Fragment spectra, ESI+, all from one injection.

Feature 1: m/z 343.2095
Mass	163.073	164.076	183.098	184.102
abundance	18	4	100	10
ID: Ion formula C16H32NaO6+; adduct and structure open. Confidence 0.97. Retention time: 91 s.
Fragment ions: 183.098 = C8H16NaO3+

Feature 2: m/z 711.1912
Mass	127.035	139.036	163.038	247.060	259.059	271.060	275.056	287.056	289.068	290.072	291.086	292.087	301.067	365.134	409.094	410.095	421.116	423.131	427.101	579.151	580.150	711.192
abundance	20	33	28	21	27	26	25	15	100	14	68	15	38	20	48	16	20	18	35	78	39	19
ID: C35H35O16+; most likely C35H34O16 as [M+H]+. No structure assigned. Class: Flavonoids. Confidence 0.98. Retention time: 128 s.
Fragment ions: 711.192 = C35H35O16+ (precursor); 579.151 = C30H27O12+; 427.101 = C22H19O9+; 301.067 = C16H13O6+; 291.086 = C15H15O6+; 289.068 = C15H13O6+; 287.056 = C15H11O6+; 275.056 = C14H11O6+; 271.060 = C15H11O5+; 259.059 = C14H11O5+; 247.060 = C13H11O5+; 163.038 = C9H7O3+
Chance of each structure for C35H34O16 [M+H]+: Oc1cc(O)c2c(c1)OC(c1ccc(O)c(O)c1)C(OC1OCC(O)C(O)C1O)C2c1c(O)cc(O)c2c1OC(c1ccc(O)c(O)c1)C(O)C2 (in silico) (0.09); Oc1cc(O)c2c(c1)OC(c1ccc(O)c(O)c1)C(O)C2c1c(OC2OCC(O)C(O)C2O)cc(O)c2c1OC(c1ccc(O)c(O)c1)C(O)C2 (0.07); none of these (0.84)

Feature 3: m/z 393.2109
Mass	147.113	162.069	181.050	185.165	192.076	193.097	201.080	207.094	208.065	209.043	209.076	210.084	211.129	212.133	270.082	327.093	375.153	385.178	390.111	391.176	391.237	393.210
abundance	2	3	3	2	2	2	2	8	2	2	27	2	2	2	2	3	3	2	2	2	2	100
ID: Ion formula C16H34NaO9+; adduct and structure open. Another ion of the same compound would help confirm this. Confidence 0.92. Retention time: 145 s.
Fragment ions: 393.210 = C16H34NaO9+ (precursor); 211.129 = C10H20NaO3+; 181.050 = C9H9O4+

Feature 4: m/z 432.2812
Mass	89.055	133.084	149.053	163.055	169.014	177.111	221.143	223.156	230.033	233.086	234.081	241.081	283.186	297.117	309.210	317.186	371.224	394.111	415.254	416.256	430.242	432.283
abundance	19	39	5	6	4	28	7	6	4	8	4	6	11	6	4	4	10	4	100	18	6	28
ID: Ion formula C18H42NO10+; adduct and structure open. Another ion of the same compound would help confirm this. Confidence 0.93. Retention time: 148 s.
Fragment ions: 432.283 = C18H42NO10+ (precursor); 415.254 = C18H39O10+ (loss of NH3); 371.224 = C16H35O9+ (loss of C2H7NO); 177.111 = C8H17O4+; 163.055 = C13H7+

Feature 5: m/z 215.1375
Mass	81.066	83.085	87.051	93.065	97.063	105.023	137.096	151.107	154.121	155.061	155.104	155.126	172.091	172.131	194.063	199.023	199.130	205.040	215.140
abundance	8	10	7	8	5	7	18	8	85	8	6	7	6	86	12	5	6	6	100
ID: C10H19N2O3+; most likely C10H18N2O3 as [M+H]+. No structure assigned. Confidence 0.94. Retention time: 149 s.
Fragment ions: 215.140 = C10H19N2O3+ (precursor); 172.131 = C9H18NO2+ (loss of HNCO); 155.104 = C9H15O2+ (loss of CH4N2O); 154.121 = C9H16NO+ (loss of CH3NO2); 151.107 = C5H15N2O3+ (loss of C5H4); 137.096 = C9H13O+ (loss of CH6N2O2); 97.063 = C6H9O+; 93.065 = C2H9N2O2+; 83.085 = C6H11+
Chance of each structure for C10H18N2O3 [M+H]+: Dethiobiotin, CC1NC(=O)NC1CCCCCC(=O)O (0.37); 2-[1-[(carbamoylamino)methyl]cyclohexyl]acetic acid, NC(=O)NCC1(CC(=O)O)CCCCC1 (0.16); none of these (0.47)

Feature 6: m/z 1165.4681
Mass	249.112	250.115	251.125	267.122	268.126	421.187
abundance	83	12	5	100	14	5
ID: Ion formula C56H77O26+; adduct and structure open. Class: Lignan glycosides. Confidence 1.00. Retention time: 152 s.
Fragment ions: 267.122 = C14H19O5+; 251.125 = C14H19O4+; 249.112 = C14H17O4+
Chance of each structure for C28H38O13 [2M+H]+: Lyoniresinol 9'-glucoside, COc1cc(C2c3c(cc(OC)c(O)c3OC)CC(CO)C2COC2OC(CO)C(O)C(O)C2O)cc(OC)c1O (0.30); Lyoniresinol 9-glucoside, COc1cc(C2c3c(cc(OC)c(O)c3OC)CC(COC3OC(CO)C(O)C(O)C3O)C2CO)cc(OC)c1O (0.12); COc1cc(C2c3c(cc(OC)c(OC)c3O)CC(COC3OC(CO)C(O)C(O)C3O)C2CO)cc(O)c1OC (0.03); none of these (0.55)

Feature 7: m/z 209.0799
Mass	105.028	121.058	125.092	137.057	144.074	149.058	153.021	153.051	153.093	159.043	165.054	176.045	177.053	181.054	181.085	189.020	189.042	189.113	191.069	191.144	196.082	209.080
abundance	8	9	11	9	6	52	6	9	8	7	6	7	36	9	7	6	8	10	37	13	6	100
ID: Ion formula C11H13O4+; adduct and structure open. Confidence 0.98. Retention time: 169 s.
Fragment ions: 209.080 = C11H13O4+ (precursor); 191.069 = C11H11O3+ (loss of H2O); 181.085 = C10H13O3+ (loss of CO); 177.053 = C10H9O3+ (loss of CH4O); 165.054 = C9H9O3+ (loss of C2H4O); 159.043 = C10H7O2+ (loss of CH6O2); 149.058 = C9H9O2+ (loss of C2H4O2); 137.057 = C8H9O2+ (loss of C3H4O2)
Chance of each structure for C11H12O4 [M+H]+: Sinapaldehyde, COc1cc(C=CC=O)cc(OC)c1O (0.07); COC1=CC(CC=O)C(=O)C2COC=C12 (0.04); COC(=O)C1=CC2OC1(C)C1(CC1)C2=O (0.03); none of these (0.86)

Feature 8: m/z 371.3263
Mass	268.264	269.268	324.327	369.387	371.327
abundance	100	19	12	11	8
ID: Ion formula C21H43N2O3+; adduct and structure open. Confidence 0.99. Retention time: 241 s.
Fragment ions: 371.327 = C21H43N2O3+ (precursor); 268.264 = C17H34NO+

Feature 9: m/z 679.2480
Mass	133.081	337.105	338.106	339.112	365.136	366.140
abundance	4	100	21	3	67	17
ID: Unknown. Retention time: 270 s.

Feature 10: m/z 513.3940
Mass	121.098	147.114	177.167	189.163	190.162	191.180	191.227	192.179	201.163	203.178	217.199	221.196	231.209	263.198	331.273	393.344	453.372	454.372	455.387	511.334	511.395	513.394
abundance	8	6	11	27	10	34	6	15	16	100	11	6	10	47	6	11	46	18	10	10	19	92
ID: Ion formula C33H53O4+; adduct and structure open. Confidence 1.00. Retention time: 342 s.
Fragment ions: 513.394 = C33H53O4+ (precursor); 455.387 = C31H51O2+ (loss of C2H2O2); 453.372 = C31H49O2+ (loss of C2H4O2); 263.198 = C17H27O2+; 231.209 = C17H27+; 203.178 = C15H23+; 201.163 = C15H21+; 191.180 = C14H23+; 189.163 = C14H21+

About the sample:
Organism: Homo sapiens
Acquired on: maXis
Study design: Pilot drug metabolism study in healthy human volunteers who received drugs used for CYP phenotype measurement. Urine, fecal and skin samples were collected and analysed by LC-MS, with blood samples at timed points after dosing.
Material: skin
Clinical group: healthy
Project: DrugMetabolism
